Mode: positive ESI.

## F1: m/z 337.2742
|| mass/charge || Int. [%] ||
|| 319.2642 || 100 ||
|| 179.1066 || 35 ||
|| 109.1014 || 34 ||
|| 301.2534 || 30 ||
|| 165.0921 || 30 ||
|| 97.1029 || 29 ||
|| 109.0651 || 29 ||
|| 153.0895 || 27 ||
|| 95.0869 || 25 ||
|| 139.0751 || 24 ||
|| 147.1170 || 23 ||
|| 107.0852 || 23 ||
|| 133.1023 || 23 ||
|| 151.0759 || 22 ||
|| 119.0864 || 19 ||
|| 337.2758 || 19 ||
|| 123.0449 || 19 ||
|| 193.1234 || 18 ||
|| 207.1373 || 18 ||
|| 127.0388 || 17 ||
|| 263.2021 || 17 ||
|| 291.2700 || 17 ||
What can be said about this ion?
Ion formula C21H37O3+; adduct and structure open. Confidence 1.00. RT = 615 s.
Chance of each structure for C21H36O3 [M+H]+: Pregnanetriol, CC(O)C1(O)CCC2C3CCC4CC(O)CCC4(C)C3CCC21C (26%); none of these (74%)
Peak assignments: 107.0852 = C8H11+; 109.0651 = C7H9O+; 109.1014 = C8H13+; 119.0864 = C9H11+; 123.0449 = C7H7O2+; 127.0388 = C6H7O3+; 139.0751 = C8H11O2+ (loss of C13H26O); 147.1170 = C11H15+ (loss of C10H22O3); 151.0759 = C9H11O2+ (loss of C12H26O); 179.1066 = C11H15O2+ (loss of C10H22O); 207.1373 = C13H19O2+ (loss of C8H18O); 301.2534 = C21H33O+ (loss of 2 H2O); 319.2642 = C21H35O2+ (loss of H2O); 337.2758 = precursor

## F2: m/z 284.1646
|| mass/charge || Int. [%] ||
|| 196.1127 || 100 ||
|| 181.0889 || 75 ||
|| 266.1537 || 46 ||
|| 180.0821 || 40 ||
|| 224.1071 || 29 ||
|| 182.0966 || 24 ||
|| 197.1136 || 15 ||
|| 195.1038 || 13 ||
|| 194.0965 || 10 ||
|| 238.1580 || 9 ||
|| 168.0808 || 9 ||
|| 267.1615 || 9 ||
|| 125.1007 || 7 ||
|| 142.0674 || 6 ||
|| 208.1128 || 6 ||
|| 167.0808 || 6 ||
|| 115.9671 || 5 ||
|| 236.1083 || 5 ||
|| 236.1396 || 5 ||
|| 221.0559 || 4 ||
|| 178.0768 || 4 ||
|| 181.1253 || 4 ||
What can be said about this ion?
C18H22NO2+; most likely C18H21NO2 as [M+H]+. No structure assigned. Confidence 0.88. RT = 605 s.
Peak assignments: 168.0808 = C12H10N+ (loss of C6H12O2); 181.0889 = C13H11N+•; 182.0966 = C13H12N+ (loss of C5H10O2); 194.0965 = C14H12N+ (loss of C4H10O2); 195.1038 = C14H13N+•; 196.1127 = C14H14N+ (loss of C4H8O2); 208.1128 = C15H14N+ (loss of C3H8O2); 224.1071 = C15H14NO+ (loss of C3H8O); 266.1537 = C18H20NO+ (loss of H2O)

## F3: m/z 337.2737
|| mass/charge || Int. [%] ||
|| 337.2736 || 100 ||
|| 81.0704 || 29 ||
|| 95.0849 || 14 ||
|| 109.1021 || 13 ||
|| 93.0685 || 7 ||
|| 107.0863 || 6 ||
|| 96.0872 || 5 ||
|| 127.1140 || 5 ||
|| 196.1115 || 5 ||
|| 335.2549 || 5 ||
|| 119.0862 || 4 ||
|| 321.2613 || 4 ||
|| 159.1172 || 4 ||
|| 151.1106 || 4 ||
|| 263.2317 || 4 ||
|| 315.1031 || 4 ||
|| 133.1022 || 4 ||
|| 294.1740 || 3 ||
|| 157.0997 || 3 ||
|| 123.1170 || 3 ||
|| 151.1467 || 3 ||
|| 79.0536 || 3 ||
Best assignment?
Ion formula C21H37O3+; adduct and structure open. Confidence 0.99. RT = 520 s.
Chance of each structure for C21H36O3 [M+H]+: Pregnanetriol, CC(O)C1(O)CCC2C3CCC4CC(O)CCC4(C)C3CCC21C (26%); CCC1CC2C3CCC4(O)CC(O)CCC4(C)C3CCC2(C)C1O (3%); none of these (71%)
Peak assignments: 79.0536 = C6H7+; 81.0704 = C6H9+; 95.0849 = C7H11+; 107.0863 = C8H11+; 109.1021 = C8H13+; 119.0862 = C9H11+; 123.1170 = C9H15+; 133.1022 = C10H13+; 159.1172 = C12H15+ (loss of C9H22O3); 337.2736 = precursor

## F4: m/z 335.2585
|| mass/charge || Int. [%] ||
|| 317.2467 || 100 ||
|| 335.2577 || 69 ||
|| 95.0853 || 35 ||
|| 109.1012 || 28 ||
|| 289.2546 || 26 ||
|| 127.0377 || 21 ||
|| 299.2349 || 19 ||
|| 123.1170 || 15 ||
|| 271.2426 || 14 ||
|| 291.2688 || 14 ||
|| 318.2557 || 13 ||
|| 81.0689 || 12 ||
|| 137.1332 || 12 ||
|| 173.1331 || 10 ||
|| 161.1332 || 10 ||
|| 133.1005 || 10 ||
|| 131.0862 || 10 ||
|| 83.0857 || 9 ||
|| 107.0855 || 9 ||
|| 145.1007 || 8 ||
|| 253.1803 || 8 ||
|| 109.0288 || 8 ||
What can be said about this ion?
Ion formula C21H35O3+; adduct and structure open. Confidence 0.99. RT = 575 s.
Peak assignments: 81.0689 = C6H9+; 83.0857 = C6H11+; 95.0853 = C7H11+; 107.0855 = C8H11+; 109.0288 = C6H5O2+; 109.1012 = C8H13+; 123.1170 = C9H15+; 131.0862 = C10H11+; 133.1005 = C10H13+; 137.1332 = C10H17+ (loss of C11H18O3); 145.1007 = C11H13+ (loss of C10H22O3); 161.1332 = C12H17+ (loss of C9H18O3); 173.1331 = C13H17+ (loss of C8H18O3); 253.1803 = C15H25O3+ (loss of C6H10); 271.2426 = C20H31+ (loss of CH2O2 + H2O); 291.2688 = C20H35O+ (loss of CO2); 317.2467 = C21H33O2+ (loss of H2O); 318.2557 = C21H34O2+•; 335.2577 = precursor

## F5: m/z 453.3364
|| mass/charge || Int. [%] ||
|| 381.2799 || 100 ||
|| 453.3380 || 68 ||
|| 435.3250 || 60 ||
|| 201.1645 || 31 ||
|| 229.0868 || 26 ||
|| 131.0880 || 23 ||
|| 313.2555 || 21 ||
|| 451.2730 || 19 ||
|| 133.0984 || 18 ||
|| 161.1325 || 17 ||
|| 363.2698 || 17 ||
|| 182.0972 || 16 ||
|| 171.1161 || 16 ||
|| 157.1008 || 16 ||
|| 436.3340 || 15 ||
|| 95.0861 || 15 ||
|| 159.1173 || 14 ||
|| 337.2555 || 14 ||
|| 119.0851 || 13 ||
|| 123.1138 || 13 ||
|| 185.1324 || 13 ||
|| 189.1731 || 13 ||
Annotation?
Ion formula C30H45O3+; adduct and structure open. Confidence 1.00. RT = 522 s.
Peak assignments: 95.0861 = C7H11+; 119.0851 = C9H11+; 157.1008 = C12H13+; 159.1173 = C12H15+; 161.1325 = C12H17+; 171.1161 = C13H15+; 185.1324 = C14H17+; 201.1645 = C15H21+; 229.0868 = C14H13O3+; 381.2799 = C26H37O2+ (loss of C4H8O); 435.3250 = C30H43O2+ (loss of H2O); 436.3340 = C30H44O2+•; 453.3380 = precursor

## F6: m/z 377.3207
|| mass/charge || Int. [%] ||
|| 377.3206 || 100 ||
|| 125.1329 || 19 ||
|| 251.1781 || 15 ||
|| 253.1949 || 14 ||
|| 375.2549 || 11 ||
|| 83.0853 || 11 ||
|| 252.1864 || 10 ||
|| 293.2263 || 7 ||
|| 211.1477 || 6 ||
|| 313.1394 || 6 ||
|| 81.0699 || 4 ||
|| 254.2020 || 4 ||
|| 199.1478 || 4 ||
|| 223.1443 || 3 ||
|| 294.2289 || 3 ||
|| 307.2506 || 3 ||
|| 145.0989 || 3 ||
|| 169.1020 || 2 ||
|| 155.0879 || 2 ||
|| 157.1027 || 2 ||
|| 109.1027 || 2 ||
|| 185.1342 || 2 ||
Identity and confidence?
Ion formula C28H41+; adduct and structure open. Likely class: Steroids and steroid derivatives. Confidence 0.99. RT = 728 s.
Peak assignments: 81.0699 = C6H9+; 83.0853 = C6H11+; 125.1329 = C9H17+; 169.1020 = C13H13+; 199.1478 = C15H19+ (loss of C13H22); 211.1477 = C16H19+ (loss of C12H22); 252.1864 = C19H24+•; 253.1949 = C19H25+ (loss of C9H16); 254.2020 = C19H26+•; 293.2263 = C22H29+ (loss of C6H12); 377.3206 = precursor

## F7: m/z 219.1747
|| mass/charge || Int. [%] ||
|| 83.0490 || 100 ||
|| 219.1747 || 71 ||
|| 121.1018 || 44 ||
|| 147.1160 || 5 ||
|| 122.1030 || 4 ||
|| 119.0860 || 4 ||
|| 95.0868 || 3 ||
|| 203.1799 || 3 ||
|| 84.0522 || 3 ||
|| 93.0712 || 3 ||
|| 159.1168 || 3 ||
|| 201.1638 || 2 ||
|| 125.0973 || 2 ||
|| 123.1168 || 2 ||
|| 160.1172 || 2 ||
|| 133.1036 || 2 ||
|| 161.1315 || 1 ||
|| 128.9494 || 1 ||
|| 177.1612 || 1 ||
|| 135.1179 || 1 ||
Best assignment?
Ion formula C15H23O+; adduct and structure open. Likely class: Prenol lipids. Confidence 1.00. RT = 489 s.
Chance of each structure for C15H22O [M+H]+: Curlone, C=C1C=CC(C(C)CC(=O)C=C(C)C)CC1 (43%); none of these (57%)
Peak assignments: 83.0490 = C5H7O+ (loss of C10H16); 119.0860 = C9H11+ (loss of C6H12O); 121.1018 = C9H13+ (loss of C6H10O); 147.1160 = C11H15+ (loss of C4H8O); 219.1747 = precursor

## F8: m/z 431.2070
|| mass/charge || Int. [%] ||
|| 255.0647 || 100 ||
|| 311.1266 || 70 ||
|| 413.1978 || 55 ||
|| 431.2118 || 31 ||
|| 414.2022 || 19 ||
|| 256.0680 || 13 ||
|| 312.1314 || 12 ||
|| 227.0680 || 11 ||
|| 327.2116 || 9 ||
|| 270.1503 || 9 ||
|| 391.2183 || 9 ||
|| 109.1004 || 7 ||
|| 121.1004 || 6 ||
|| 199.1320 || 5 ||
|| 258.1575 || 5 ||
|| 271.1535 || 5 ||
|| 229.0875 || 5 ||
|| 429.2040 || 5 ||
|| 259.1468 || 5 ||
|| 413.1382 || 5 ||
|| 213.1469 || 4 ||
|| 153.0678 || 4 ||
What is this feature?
C24H31O7+; most likely C24H30O7 as [M+H]+. No structure assigned. Confidence 0.91. RT = 517 s.
Peak assignments: 109.1004 = C8H13+; 121.1004 = C9H13+; 199.1320 = C11H19O3+; 255.0647 = C15H11O4+ (loss of C9H20O3); 271.1535 = C14H23O5+ (loss of C10H8O2); 311.1266 = C19H19O4+ (loss of C5H12O3)

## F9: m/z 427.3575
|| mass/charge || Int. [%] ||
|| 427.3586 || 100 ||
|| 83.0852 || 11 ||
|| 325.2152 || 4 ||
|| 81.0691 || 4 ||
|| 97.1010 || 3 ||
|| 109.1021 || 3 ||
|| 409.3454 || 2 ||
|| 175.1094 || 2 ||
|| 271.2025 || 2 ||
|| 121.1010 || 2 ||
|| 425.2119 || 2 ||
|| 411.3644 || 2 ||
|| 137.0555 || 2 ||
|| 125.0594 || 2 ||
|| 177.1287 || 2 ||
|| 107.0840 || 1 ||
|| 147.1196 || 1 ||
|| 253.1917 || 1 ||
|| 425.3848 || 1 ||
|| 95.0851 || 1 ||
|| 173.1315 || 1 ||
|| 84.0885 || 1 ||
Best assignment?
Ion formula C29H47O2+; adduct and structure open. Likely class: Steroids and steroid derivatives. Confidence 0.99. RT = 676 s.
Chance of each structure for C29H46O2 [M+H]+: 7-Oxostigmasterol, CCC(C=CC(C)C1CCC2C3C(=O)C=C4CC(O)CCC4(C)C3CCC12C)C(C)C (14%); CCC(C)=C(C)CCC(C)C1CCC2C3C(=O)C=C4CC(O)CCC4(C)C3CCC12C (5%); none of these (81%)
Peak assignments: 81.0691 = C6H9+; 83.0852 = C6H11+; 95.0851 = C7H11+; 97.1010 = C7H13+; 109.1021 = C8H13+; 121.1010 = C9H13+; 125.0594 = C7H9O2+; 173.1315 = C13H17+; 409.3454 = C29H45O+ (loss of H2O); 427.3586 = precursor

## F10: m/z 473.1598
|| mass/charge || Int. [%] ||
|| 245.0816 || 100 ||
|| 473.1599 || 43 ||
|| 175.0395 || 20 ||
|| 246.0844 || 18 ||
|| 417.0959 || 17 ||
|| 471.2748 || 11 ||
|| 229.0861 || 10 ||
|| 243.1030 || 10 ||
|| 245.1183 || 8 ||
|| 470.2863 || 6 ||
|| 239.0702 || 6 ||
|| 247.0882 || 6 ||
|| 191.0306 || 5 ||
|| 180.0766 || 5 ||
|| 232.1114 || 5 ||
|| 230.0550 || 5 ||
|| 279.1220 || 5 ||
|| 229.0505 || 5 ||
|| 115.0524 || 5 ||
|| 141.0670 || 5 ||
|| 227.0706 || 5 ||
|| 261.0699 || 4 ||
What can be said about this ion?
Ion formula C28H25O7+; adduct and structure open. Confidence 0.93. RT = 503 s.
Peak assignments: 175.0395 = C10H7O3+; 227.0706 = C14H11O3+; 229.0505 = C13H9O4+; 229.0861 = C14H13O3+; 239.0702 = C15H11O3+; 245.0816 = C14H13O4+; 417.0959 = C24H17O7+ (loss of C4H8); 473.1599 = precursor

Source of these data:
Source: Citrus sinensis
Instrument: maXis 4G
Preparation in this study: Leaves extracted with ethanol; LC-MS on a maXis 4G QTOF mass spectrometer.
Material: leaf
Extract: ethanol
Method: maXis 4G LC-MS
Data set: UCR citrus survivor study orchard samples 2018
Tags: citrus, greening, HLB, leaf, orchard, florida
